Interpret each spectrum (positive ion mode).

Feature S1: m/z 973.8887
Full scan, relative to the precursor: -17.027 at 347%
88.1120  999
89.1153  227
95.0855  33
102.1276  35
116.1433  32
The ion is C61H117N2O6+. Another ion of the same compound would help confirm this. Confidence 0.97. Observed at 24.2 min. Collision energy 27.5.
Annotated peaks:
  88.1120 C5H14N+

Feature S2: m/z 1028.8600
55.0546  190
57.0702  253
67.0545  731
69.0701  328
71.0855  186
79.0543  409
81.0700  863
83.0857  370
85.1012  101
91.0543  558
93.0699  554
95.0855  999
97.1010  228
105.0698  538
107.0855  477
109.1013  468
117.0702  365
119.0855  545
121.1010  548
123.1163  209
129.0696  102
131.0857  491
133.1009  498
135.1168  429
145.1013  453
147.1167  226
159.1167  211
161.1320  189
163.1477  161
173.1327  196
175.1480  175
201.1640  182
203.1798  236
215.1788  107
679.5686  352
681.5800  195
The ion is C67H114NO6+. Class: Glycerolipids. Confidence 0.92. Observed at 24.3 min. Collision energy 27.5.
Annotated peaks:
  681.5800 C45H77O4+
  679.5686 C48H73NO+•
  215.1788 C16H23+
  203.1798 C15H23+
  201.1640 C15H21+
  175.1480 C13H19+
  173.1327 C13H17+
  163.1477 C12H19+
  161.1320 C12H17+
  159.1167 C12H15+
  147.1167 C11H15+
  145.1013 C11H13+
  135.1168 C10H15+
  133.1009 C10H13+
  131.0857 C10H11+
  129.0696 C10H9+
  123.1163 C9H15+
  121.1010 C9H13+
  119.0855 C9H11+
  117.0702 C9H9+
  109.1013 C8H13+
  107.0855 C8H11+
  105.0698 C8H9+
  97.1010 C7H13+
  95.0855 C7H11+
  93.0699 C7H9+
  91.0543 C7H7+
  85.1012 C6H13+
  83.0857 C6H11+
  81.0700 C6H9+
  79.0543 C6H7+
  71.0855 C5H11+
  69.0701 C5H9+
  67.0545 C5H7+
  57.0702 C4H9+
  55.0546 C4H7+

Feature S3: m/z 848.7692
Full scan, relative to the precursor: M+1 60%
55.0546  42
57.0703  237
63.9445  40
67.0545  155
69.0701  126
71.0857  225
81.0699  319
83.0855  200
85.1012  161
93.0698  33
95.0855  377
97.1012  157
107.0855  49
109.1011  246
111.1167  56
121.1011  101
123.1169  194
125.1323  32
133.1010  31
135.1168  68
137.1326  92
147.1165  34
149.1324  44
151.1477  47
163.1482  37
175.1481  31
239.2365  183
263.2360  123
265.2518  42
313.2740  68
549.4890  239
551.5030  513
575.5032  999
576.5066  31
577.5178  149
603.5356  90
Level 3: TG 50:2 | C53H98O6 | [M+NH4]+. Observed at 24.3 min. Collision energy 27.5.
Annotated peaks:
  603.5356 C39H71O4+
  577.5178 C37H69O4+
  575.5032 C37H67O4+
  551.5030 C35H67O4+
  549.4890 C35H65O4+
  313.2740 C19H37O3+
  265.2518 C18H33O+
  263.2360 C18H31O+
  239.2365 C16H31O+
  151.1477 C11H19+
  149.1324 C11H17+
  137.1326 C10H17+
  135.1168 C10H15+
  123.1169 C9H15+
  121.1011 C9H13+
  111.1167 C8H15+
  109.1011 C8H13+
  107.0855 C8H11+
  97.1012 C7H13+
  95.0855 C7H11+
  85.1012 C6H13+
  83.0855 C6H11+
  81.0699 C6H9+
  71.0857 C5H11+
  69.0701 C5H9+
  67.0545 C5H7+
  57.0703 C4H9+
  55.0546 C4H7+

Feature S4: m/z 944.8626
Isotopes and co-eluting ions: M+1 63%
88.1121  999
The ion is C60H114NO6+. Confidence 0.92. Observed at 24.3 min. Collision energy 27.5.

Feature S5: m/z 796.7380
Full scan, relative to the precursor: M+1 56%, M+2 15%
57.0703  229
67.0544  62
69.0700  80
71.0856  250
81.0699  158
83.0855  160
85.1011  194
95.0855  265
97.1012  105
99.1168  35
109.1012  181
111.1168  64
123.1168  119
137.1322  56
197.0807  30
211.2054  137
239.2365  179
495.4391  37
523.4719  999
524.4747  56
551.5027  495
Lipid: TG 46:0 (C49H94O6, [M+NH4]+). Observed at 24.3 min. Collision energy 27.5.
Annotated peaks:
  551.5027 C35H67O4+
  523.4719 C33H63O4+
  239.2365 C16H31O+
  211.2054 C14H27O+
  137.1322 C10H17+
  123.1168 C9H15+
  111.1168 C8H15+
  109.1012 C8H13+
  97.1012 C7H13+
  95.0855 C7H11+
  85.1011 C6H13+
  83.0855 C6H11+
  81.0699 C6H9+
  71.0856 C5H11+
  69.0700 C5H9+
  67.0544 C5H7+
  57.0703 C4H9+

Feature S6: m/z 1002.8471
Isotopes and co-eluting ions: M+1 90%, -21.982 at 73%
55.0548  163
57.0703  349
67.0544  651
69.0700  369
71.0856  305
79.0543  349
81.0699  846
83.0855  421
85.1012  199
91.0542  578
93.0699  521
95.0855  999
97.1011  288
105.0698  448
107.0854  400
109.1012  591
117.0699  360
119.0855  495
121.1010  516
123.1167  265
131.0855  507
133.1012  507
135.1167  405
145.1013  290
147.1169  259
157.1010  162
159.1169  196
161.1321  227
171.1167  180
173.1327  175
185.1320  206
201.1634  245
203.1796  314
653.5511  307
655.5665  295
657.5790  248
Likely formula C65H108O6 ([M+NH4]+, ion C65H112NO6+). Confidence 0.97. Observed at 24.3 min. Collision energy 27.5.
Annotated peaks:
  657.5790 C43H77O4+
  655.5665 C43H75O4+
  653.5511 C43H73O4+
  203.1796 C15H23+
  201.1634 C15H21+
  185.1320 C14H17+
  173.1327 C13H17+
  171.1167 C13H15+
  161.1321 C12H17+
  159.1169 C12H15+
  157.1010 C12H13+
  147.1169 C11H15+
  145.1013 C11H13+
  135.1167 C10H15+
  133.1012 C10H13+
  131.0855 C10H11+
  123.1167 C9H15+
  121.1010 C9H13+
  119.0855 C9H11+
  117.0699 C9H9+
  109.1012 C8H13+
  107.0854 C8H11+
  105.0698 C8H9+
  97.1011 C7H13+
  95.0855 C7H11+
  93.0699 C7H9+
  91.0542 C7H7+
  85.1012 C6H13+
  83.0855 C6H11+
  81.0699 C6H9+
  79.0543 C6H7+
  71.0856 C5H11+
  69.0700 C5H9+
  67.0544 C5H7+
  57.0703 C4H9+
  55.0548 C4H7+

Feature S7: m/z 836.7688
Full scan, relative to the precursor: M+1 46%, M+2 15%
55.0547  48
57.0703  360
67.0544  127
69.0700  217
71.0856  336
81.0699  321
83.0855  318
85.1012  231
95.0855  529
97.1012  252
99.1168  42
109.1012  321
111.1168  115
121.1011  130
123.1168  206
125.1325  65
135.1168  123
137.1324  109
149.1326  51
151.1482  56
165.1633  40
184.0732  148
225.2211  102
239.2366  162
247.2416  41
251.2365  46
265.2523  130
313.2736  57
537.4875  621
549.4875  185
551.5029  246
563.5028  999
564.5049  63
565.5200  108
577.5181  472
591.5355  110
Level 3: TG 49:1 | C52H98O6 | [M+NH4]+. Observed at 24.3 min. Collision energy 27.5.
Annotated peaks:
  591.5355 C38H71O4+
  577.5181 C37H69O4+
  565.5200 C36H69O4+
  563.5028 C36H67O4+
  551.5029 C35H67O4+
  549.4875 C35H65O4+
  537.4875 C34H65O4+
  313.2736 C19H37O3+
  265.2523 C18H33O+
  251.2365 C17H31O+
  247.2416 C18H31+
  239.2366 C16H31O+
  225.2211 C15H29O+
  165.1633 C12H21+
  151.1482 C11H19+
  149.1326 C11H17+
  137.1324 C10H17+
  135.1168 C10H15+
  125.1325 C9H17+
  123.1168 C9H15+
  121.1011 C9H13+
  111.1168 C8H15+
  109.1012 C8H13+
  99.1168 C7H15+
  97.1012 C7H13+
  95.0855 C7H11+
  85.1012 C6H13+
  83.0855 C6H11+
  81.0699 C6H9+
  71.0856 C5H11+
  69.0700 C5H9+
  67.0544 C5H7+
  57.0703 C4H9+
  55.0547 C4H7+

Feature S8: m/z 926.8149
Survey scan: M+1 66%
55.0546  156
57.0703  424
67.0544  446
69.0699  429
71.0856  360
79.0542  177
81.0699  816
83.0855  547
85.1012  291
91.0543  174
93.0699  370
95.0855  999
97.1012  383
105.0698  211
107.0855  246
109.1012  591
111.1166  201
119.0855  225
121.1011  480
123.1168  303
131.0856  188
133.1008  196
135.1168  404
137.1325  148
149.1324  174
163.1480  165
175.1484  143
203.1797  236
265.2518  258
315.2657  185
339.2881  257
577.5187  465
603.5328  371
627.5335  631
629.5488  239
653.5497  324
Level 3: TG 56:5 | C59H104O6 | [M+NH4]+. Sum composition; the individual chains are not resolved. Observed at 24.4 min. Collision energy 27.5.
Annotated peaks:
  653.5497 C43H73O4+
  629.5488 C41H73O4+
  627.5335 C41H71O4+
  603.5328 C39H71O4+
  577.5187 C37H69O4+
  339.2881 C21H39O3+
  265.2518 C18H33O+
  203.1797 C15H23+
  175.1484 C13H19+
  163.1480 C12H19+
  149.1324 C11H17+
  137.1325 C10H17+
  135.1168 C10H15+
  133.1008 C10H13+
  131.0856 C10H11+
  123.1168 C9H15+
  121.1011 C9H13+
  119.0855 C9H11+
  111.1166 C8H15+
  109.1012 C8H13+
  107.0855 C8H11+
  105.0698 C8H9+
  97.1012 C7H13+
  95.0855 C7H11+
  93.0699 C7H9+
  91.0543 C7H7+
  85.1012 C6H13+
  83.0855 C6H11+
  81.0699 C6H9+
  79.0542 C6H7+
  71.0856 C5H11+
  69.0699 C5H9+
  67.0544 C5H7+
  57.0703 C4H9+
  55.0546 C4H7+

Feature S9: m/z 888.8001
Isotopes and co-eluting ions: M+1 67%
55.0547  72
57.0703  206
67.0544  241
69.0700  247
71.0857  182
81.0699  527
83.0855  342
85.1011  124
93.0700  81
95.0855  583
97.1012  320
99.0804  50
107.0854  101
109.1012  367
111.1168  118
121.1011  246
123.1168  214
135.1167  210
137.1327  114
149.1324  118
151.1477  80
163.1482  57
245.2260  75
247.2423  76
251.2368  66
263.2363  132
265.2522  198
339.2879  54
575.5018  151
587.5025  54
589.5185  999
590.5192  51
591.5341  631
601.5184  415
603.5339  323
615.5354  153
[M+NH4]+ of TG 53:3, C56H102O6 (rule-based lipid annotation). Observed at 24.4 min. Collision energy 27.5.
Annotated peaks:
  615.5354 C40H71O4+
  603.5339 C39H71O4+
  601.5184 C39H69O4+
  591.5341 C38H71O4+
  589.5185 C38H69O4+
  587.5025 C38H67O4+
  575.5018 C37H67O4+
  339.2879 C21H39O3+
  265.2522 C18H33O+
  263.2363 C18H31O+
  251.2368 C17H31O+
  247.2423 C18H31+
  245.2260 C18H29+
  163.1482 C12H19+
  151.1477 C11H19+
  149.1324 C11H17+
  137.1327 C10H17+
  135.1167 C10H15+
  123.1168 C9H15+
  121.1011 C9H13+
  111.1168 C8H15+
  109.1012 C8H13+
  107.0854 C8H11+
  99.0804 C6H11O+
  97.1012 C7H13+
  95.0855 C7H11+
  93.0700 C7H9+
  85.1011 C6H13+
  83.0855 C6H11+
  81.0699 C6H9+
  71.0857 C5H11+
  69.0700 C5H9+
  67.0544 C5H7+
  57.0703 C4H9+
  55.0547 C4H7+

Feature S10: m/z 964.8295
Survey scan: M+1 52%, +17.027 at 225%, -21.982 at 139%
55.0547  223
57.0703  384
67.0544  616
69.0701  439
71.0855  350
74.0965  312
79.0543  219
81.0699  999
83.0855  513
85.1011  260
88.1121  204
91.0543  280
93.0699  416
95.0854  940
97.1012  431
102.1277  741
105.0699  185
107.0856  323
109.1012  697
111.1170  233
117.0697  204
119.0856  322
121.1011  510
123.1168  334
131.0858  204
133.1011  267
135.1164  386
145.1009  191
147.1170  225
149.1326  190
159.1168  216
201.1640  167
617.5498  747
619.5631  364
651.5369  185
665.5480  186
The ion is C62H110NO6+. Confidence 1.00. Observed at 24.4 min. Collision energy 27.5.
Annotated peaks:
  665.5480 C44H73O4+
  651.5369 C43H71O4+
  619.5631 C40H75O4+
  617.5498 C40H73O4+
  201.1640 C15H21+
  159.1168 C12H15+
  149.1326 C11H17+
  147.1170 C11H15+
  145.1009 C11H13+
  135.1164 C10H15+
  133.1011 C10H13+
  131.0858 C10H11+
  123.1168 C9H15+
  121.1011 C9H13+
  119.0856 C9H11+
  117.0697 C9H9+
  111.1170 C8H15+
  109.1012 C8H13+
  107.0856 C8H11+
  105.0699 C8H9+
  97.1012 C7H13+
  95.0854 C7H11+
  93.0699 C7H9+
  91.0543 C7H7+
  85.1011 C6H13+
  83.0855 C6H11+
  81.0699 C6H9+
  79.0543 C6H7+
  71.0855 C5H11+
  69.0701 C5H9+
  67.0544 C5H7+
  57.0703 C4H9+
  55.0547 C4H7+

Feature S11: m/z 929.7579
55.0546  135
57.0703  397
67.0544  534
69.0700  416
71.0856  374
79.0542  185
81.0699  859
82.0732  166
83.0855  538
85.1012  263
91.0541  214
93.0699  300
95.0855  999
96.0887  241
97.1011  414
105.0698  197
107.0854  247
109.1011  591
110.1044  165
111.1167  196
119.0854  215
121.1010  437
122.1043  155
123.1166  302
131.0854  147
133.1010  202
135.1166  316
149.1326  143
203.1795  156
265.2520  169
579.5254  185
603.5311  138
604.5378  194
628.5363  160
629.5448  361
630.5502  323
Tentative composition C59H102NaO6+. Observed at 24.4 min. Collision energy 27.5.
Annotated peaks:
  629.5448 C39H74NaO4+
  603.5311 C37H72NaO4+
  265.2520 C18H33O+
  203.1795 C15H23+
  149.1326 C11H17+
  135.1166 C10H15+
  133.1010 C10H13+
  131.0854 C10H11+
  123.1166 C9H15+
  121.1010 C9H13+
  119.0854 C9H11+
  111.1167 C8H15+
  109.1011 C8H13+
  107.0854 C8H11+
  105.0698 C8H9+
  97.1011 C7H13+
  95.0855 C7H11+
  93.0699 C7H9+
  91.0541 C7H7+
  85.1012 C6H13+
  83.0855 C6H11+
  81.0699 C6H9+
  79.0542 C6H7+
  71.0856 C5H11+
  69.0700 C5H9+
  67.0544 C5H7+
  57.0703 C4H9+
  55.0546 C4H7+

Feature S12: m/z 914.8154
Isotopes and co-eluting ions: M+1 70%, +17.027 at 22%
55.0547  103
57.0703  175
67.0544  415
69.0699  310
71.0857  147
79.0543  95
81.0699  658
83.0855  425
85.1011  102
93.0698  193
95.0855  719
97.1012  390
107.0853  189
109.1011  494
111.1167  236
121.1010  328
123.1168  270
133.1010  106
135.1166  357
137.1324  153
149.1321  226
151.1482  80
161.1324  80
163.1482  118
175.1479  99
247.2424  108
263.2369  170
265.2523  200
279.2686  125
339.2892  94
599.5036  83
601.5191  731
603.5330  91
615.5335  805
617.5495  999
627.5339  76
Lipid: TG 55:4 (C58H104O6, [M+NH4]+). Only the total of carbons and double bonds is known. Observed at 24.4 min. Collision energy 27.5.
Annotated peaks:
  627.5339 C41H71O4+
  617.5495 C40H73O4+
  615.5335 C40H71O4+
  603.5330 C39H71O4+
  601.5191 C39H69O4+
  599.5036 C39H67O4+
  339.2892 C21H39O3+
  279.2686 C19H35O+
  265.2523 C18H33O+
  263.2369 C18H31O+
  247.2424 C18H31+
  175.1479 C13H19+
  163.1482 C12H19+
  161.1324 C12H17+
  151.1482 C11H19+
  149.1321 C11H17+
  137.1324 C10H17+
  135.1166 C10H15+
  133.1010 C10H13+
  123.1168 C9H15+
  121.1010 C9H13+
  111.1167 C8H15+
  109.1011 C8H13+
  107.0853 C8H11+
  97.1012 C7H13+
  95.0855 C7H11+
  93.0698 C7H9+
  85.1011 C6H13+
  83.0855 C6H11+
  81.0699 C6H9+
  79.0543 C6H7+
  71.0857 C5H11+
  69.0699 C5H9+
  67.0544 C5H7+
  57.0703 C4H9+
  55.0547 C4H7+

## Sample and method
Instrument: Thermo Q Exactive Orbitrap
Run type: pooled QC
Method: positive mode
Run details: chromatography: Reversed phase; Imtakt Cadenza CD-C18 (150 x 2.1mm, 3um); sample source: Heart; treatment: High Fat Diet; material: Heart
Data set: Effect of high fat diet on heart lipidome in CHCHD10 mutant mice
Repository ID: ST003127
